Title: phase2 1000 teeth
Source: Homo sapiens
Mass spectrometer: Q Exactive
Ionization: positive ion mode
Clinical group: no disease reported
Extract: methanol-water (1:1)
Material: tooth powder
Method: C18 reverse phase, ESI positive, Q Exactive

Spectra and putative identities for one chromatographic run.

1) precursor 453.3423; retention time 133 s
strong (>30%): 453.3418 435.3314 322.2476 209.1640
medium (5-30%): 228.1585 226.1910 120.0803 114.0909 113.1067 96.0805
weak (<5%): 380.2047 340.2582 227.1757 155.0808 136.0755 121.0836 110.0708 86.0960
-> Composition C24H45N4O4+; not identified further. Class: Lactams. Estimated probability 0.99.
Peak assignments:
- 453.3418: C24H45N4O4+ precursor
- 435.3314: C24H43N4O3+ (loss of H2O)
- 340.2582: C18H34N3O3+
- 322.2476: C18H32N3O2+
- 228.1585: C12H22NO3+
- 226.1910: C12H24N3O+
- 209.1640: C12H21N2O+
- 136.0755: C8H10NO+
- 120.0803: C8H10N+
- 114.0909: C6H12NO+
- 113.1067: C6H13N2+
- 96.0805: C6H10N+
- 86.0960: C5H12N+

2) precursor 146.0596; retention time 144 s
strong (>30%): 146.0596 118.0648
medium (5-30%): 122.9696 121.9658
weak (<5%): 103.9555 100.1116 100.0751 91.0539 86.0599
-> Composition C9H8NO+; not identified further. Estimated probability 1.00.
Peak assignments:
- 146.0596: C9H8NO+ precursor
- 118.0648: C8H8N+ (loss of CO)
- 91.0539: C7H7+ (loss of C2HNO)

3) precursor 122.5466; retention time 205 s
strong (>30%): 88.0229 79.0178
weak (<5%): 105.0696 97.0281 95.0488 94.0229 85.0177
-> Unassigned.

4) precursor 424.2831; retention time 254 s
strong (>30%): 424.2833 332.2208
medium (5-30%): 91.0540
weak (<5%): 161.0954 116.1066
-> Composition C27H38NO3+; not identified further. Estimated probability 0.99.
Peak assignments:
- 424.2833: C27H38NO3+ precursor
- 332.2208: C20H30NO3+ (loss of C7H8)
- 116.1066: C6H14NO+
- 91.0540: C7H7+

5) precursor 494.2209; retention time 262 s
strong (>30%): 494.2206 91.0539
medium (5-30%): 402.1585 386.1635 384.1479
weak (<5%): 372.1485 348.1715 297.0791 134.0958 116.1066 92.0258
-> No annotation.

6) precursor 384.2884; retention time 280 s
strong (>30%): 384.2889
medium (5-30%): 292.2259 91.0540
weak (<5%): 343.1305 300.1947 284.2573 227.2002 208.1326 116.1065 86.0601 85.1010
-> Composition C25H38NO2+; not identified further. Class: Benzene and substituted derivatives. Estimated probability 1.00.
Peak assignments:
- 384.2889: C25H38NO2+ precursor
- 300.1947: C19H26NO2+ (loss of C6H12)
- 292.2259: C18H30NO2+ (loss of C7H8)
- 284.2573: C17H34NO2+
- 116.1065: C6H14NO+
- 91.0540: C7H7+
- 86.0601: C4H8NO+
- 85.1010: C6H13+

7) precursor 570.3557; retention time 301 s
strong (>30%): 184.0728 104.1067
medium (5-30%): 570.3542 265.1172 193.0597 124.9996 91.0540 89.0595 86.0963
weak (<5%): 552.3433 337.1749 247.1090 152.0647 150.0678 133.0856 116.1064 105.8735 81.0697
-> Level 3: LPC 22:5 | C30H52NO7P | [M+H]+. Double-bond position and branching are not determined.
Peak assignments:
- 570.3542: C30H53NO7P+ precursor
- 552.3433: C30H51NO6P+ (loss of H2O)
- 184.0728: C5H15NO4P+
- 124.9996: C2H6O4P+
- 104.1067: C5H14NO+
- 91.0540: C7H7+
- 86.0963: C5H12N+

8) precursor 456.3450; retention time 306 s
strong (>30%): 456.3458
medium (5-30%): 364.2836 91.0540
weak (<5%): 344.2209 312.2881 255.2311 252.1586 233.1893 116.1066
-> Ion C29H46NO3+, likely [M]+ of C29H46NO3; structure open. Estimated probability 0.92.
Chance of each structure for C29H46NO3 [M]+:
- CC(C)(C)CC(C)(C)c1ccc(OCCOCCOCC[N+](C)(C)Cc2ccccc2)cc1 (in silico), p=21%
- other, p=79%
Peak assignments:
- 456.3458: C29H46NO3+ precursor
- 364.2836: C22H38NO3+ (loss of C7H8)
- 344.2209: C21H30NO3+
- 312.2881: C19H38NO2+
- 116.1066: C6H14NO+
- 91.0540: C7H7+

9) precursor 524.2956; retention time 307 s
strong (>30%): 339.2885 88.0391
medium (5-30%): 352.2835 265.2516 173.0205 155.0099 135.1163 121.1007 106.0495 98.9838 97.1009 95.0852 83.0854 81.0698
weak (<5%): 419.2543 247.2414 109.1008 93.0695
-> C24H46NO9P, [M+H]+: LPS 18:1 or an isomer (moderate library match). (lysophosphatidylserine).
Peak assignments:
- 352.2835: C21H38NO3+
- 339.2885: C21H39O3+
- 265.2516: C18H33O+
- 173.0205: C3H10O6P+
- 155.0099: C3H8O5P+
- 121.1007: C9H13+
- 109.1008: C8H13+
- 106.0495: C3H8NO3+
- 98.9838: H4O4P+
- 93.0695: C7H9+
- 88.0391: C3H6NO2+
- 81.0698: C6H9+

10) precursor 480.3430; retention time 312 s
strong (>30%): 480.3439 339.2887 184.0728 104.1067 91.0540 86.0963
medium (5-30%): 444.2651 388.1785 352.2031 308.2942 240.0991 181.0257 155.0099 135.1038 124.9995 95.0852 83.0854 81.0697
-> Ion C24H51NO6P+, likely [M+H]+ of C24H50NO6P; structure open. Class: Glycerophospholipids. Estimated probability 0.93.
Peak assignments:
- 480.3439: C24H51NO6P+ precursor
- 339.2887: C21H39O3+
- 308.2942: C20H38NO+
- 240.0991: C8H19NO5P+
- 184.0728: C5H15NO4P+
- 181.0257: C5H10O5P+
- 155.0099: C3H8O5P+
- 124.9995: C2H6O4P+
- 104.1067: C5H14NO+
- 95.0852: C7H11+
- 91.0540: C7H7+
- 86.0963: C5H12N+
- 83.0854: C6H11+
- 81.0697: C6H9+

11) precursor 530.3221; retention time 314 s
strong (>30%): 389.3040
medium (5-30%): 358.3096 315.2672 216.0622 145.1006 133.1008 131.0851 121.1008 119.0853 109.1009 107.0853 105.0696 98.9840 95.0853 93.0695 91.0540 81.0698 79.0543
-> [M+H]+ of LPE 22:4, C27H48NO7P (rule-based lipid annotation).
Peak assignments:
- 389.3040: C25H41O3+
- 358.3096: C24H40NO+
- 315.2672: C22H35O+
- 216.0622: C5H15NO6P+
- 145.1006: C11H13+
- 133.1008: C10H13+
- 131.0851: C10H11+
- 121.1008: C9H13+
- 119.0853: C9H11+
- 109.1009: C8H13+
- 107.0853: C8H11+
- 105.0696: C8H9+
- 98.9840: H4O4P+
- 95.0853: C7H11+
- 93.0695: C7H9+
- 91.0540: C7H7+
- 81.0698: C6H9+
- 79.0543: C6H7+

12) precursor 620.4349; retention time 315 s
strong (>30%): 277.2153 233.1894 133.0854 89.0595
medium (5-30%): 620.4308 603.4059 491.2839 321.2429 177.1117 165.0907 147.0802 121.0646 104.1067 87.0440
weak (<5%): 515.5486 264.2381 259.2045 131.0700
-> Composition C32H62NO10+; not identified further. Class: Benzene and substituted derivatives. Estimated probability 0.99.
Peak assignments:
- 620.4308: C32H62NO10+ precursor
- 491.2839: C24H43O10+
- 277.2153: C18H29O2+
- 233.1894: C16H25O+
- 177.1117: C8H17O4+
- 165.0907: C10H13O2+
- 147.0802: C10H11O+
- 133.0854: C6H13O3+
- 131.0700: C6H11O3+
- 121.0646: C8H9O+
- 89.0595: C4H9O2+
- 87.0440: C4H7O2+

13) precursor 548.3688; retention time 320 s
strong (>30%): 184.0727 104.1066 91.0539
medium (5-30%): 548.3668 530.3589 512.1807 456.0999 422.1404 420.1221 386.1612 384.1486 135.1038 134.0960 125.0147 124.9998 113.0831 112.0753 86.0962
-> Lipid: LPC 20:2 (C28H54NO7P, [M+H]+).
Peak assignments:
- 548.3668: C28H55NO7P+ precursor
- 530.3589: C28H53NO6P+ (loss of H2O)
- 184.0727: C5H15NO4P+
- 134.0960: C9H12N+
- 124.9998: C2H6O4P+
- 112.0753: C6H10NO+
- 104.1066: C5H14NO+
- 91.0539: C7H7+
- 86.0962: C5H12N+

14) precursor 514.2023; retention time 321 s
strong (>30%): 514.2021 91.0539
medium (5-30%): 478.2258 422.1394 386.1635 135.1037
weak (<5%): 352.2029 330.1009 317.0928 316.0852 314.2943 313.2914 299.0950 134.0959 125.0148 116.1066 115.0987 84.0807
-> Composition C25H33NNaO9+; not identified further. This ion alone may not settle the call. Estimated probability 0.97.
Peak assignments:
- 514.2021: C25H33NNaO9+ precursor
- 422.1394: C18H25NNaO9+ (loss of C7H8)
- 135.1037: C9H13N+•
- 134.0959: C9H12N+
- 116.1066: C6H14NO+
- 91.0539: C7H7+

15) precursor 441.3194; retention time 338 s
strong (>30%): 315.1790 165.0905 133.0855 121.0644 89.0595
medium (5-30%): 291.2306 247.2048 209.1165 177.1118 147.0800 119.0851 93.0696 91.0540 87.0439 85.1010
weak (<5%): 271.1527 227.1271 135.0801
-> Composition C25H45O6+; not identified further. Class: Benzene and substituted derivatives. Estimated probability 0.99.
Peak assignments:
- 315.1790: C16H27O6+
- 291.2306: C19H31O2+
- 247.2048: C17H27O+
- 227.1271: C12H19O4+
- 209.1165: C12H17O3+
- 165.0905: C10H13O2+
- 147.0800: C10H11O+
- 121.0644: C8H9O+
- 119.0851: C9H11+
- 93.0696: C7H9+
- 91.0540: C7H7+
- 87.0439: C4H7O2+
- 85.1010: C6H13+

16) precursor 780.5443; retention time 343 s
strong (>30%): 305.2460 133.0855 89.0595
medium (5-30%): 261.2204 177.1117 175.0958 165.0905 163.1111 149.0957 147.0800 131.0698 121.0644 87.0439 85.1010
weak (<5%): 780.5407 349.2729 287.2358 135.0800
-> Ion C40H78NO13+, likely [M+NH4]+ of C40H74O13; structure open. Estimated probability 0.91.
Chance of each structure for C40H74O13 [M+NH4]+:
- CCCCCCCCCCc1ccc(OCCOCCOCCOCCOCCOCCOCCOCCOCCOCCOCCOCCO)cc1 (in silico), p=13%
- other, p=87%
Peak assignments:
- 780.5407: C40H78NO13+ precursor
- 305.2460: C20H33O2+
- 261.2204: C18H29O+
- 177.1117: C8H17O4+
- 175.0958: C8H15O4+
- 165.0905: C10H13O2+
- 163.1111: C11H15O+
- 149.0957: C10H13O+
- 147.0800: C10H11O+
- 133.0855: C6H13O3+
- 131.0698: C6H11O3+
- 121.0644: C8H9O+
- 89.0595: C4H9O2+
- 87.0439: C4H7O2+
- 85.1010: C6H13+

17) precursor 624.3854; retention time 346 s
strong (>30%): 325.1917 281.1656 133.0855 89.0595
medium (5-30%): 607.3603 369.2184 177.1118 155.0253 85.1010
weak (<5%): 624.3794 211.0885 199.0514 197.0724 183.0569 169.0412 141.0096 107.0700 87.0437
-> The ion is best explained as C30H59NO10P+.
Peak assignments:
- 624.3794: C30H59NO10P+ precursor
- 607.3603: C30H56O10P+ (loss of NH3)
- 325.1917: C18H30O3P+
- 177.1118: C8H17O4+
- 133.0855: C6H13O3+
- 89.0595: C4H9O2+
- 85.1010: C6H13+

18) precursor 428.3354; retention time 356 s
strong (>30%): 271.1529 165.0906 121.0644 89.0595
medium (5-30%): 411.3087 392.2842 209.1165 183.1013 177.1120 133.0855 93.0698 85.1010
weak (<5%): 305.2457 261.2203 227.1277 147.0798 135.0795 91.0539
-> Composition C24H46NO5+; not identified further. Estimated probability 1.00.
Peak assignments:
- 411.3087: C24H43O5+ (loss of NH3)
- 271.1529: C14H23O5+
- 209.1165: C12H17O3+
- 183.1013: C10H15O3+
- 165.0906: C10H13O2+
- 147.0798: C10H11O+
- 121.0644: C8H9O+
- 93.0698: C7H9+
- 85.1010: C6H13+

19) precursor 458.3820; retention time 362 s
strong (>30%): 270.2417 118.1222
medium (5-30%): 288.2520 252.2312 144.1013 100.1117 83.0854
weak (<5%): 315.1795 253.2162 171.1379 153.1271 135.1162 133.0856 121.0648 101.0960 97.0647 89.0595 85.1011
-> Composition C26H52NO5+; not identified further. Estimated probability 1.00.
Peak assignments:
- 288.2520: C16H34NO3+
- 270.2417: C16H32NO2+
- 252.2312: C16H30NO+
- 153.1271: C10H17O+
- 144.1013: C7H14NO2+
- 118.1222: C6H16NO+
- 100.1117: C6H14N+
- 83.0854: C6H11+

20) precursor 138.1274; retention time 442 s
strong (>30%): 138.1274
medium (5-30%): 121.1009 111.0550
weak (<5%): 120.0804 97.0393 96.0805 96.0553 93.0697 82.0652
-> Composition C9H16N+; not identified further. Estimated probability 1.00.
Peak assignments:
- 138.1274: C9H16N+ precursor
- 121.1009: C9H13+ (loss of NH3)
- 93.0697: C7H9+ (loss of C2H7N)
